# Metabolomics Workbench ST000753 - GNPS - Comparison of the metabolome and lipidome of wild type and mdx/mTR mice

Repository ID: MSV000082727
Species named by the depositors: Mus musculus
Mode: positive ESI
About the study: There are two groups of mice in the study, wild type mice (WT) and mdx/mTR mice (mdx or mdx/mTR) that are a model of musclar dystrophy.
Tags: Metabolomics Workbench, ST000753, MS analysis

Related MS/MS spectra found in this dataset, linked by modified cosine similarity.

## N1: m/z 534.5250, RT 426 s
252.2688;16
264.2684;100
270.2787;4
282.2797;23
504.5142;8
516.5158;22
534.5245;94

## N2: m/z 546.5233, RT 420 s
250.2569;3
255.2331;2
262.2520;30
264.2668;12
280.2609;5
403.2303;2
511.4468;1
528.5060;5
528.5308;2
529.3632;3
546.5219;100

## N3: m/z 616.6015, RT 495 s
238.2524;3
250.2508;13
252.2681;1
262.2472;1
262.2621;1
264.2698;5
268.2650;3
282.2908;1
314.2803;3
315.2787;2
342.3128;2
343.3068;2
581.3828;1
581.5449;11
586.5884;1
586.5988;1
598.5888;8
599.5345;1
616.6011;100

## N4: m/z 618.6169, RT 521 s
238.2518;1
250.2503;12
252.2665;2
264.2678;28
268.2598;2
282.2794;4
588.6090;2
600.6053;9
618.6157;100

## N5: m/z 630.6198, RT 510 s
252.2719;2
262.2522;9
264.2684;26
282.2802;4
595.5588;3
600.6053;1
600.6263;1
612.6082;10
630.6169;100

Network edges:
N5 - N3: 14.0183 (+CH2)
N5 - N4: 12.0029 (+C)
N5 - N1: 96.0948 (+C7H12)
N5 - N2: 84.0965 (+C6H12)

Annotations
N3: Lipid: Cer 41:2;O2 (C41H79NO3, [M+H-H2O]+). Sum composition; the individual chains are not resolved.
N5: Composition C42H80NO2+; not identified further. Likely class: Sphingolipids.
N4: Composition C41H80NO2+; not identified further. Likely class: Sphingolipids.
N1: Fragments: 516.5158 C35H66NO+, 504.5142 C34H66NO+, 282.2797 C18H36NO+, 270.2787 C17H36NO+, 264.2684 C18H34N+, 252.2688 C17H34N+. Composition C35H68NO2+; not identified further. Likely class: Sphingolipids.
N2: Composition C36H68NO2+; not identified further. Another ion of the same compound would help confirm this.
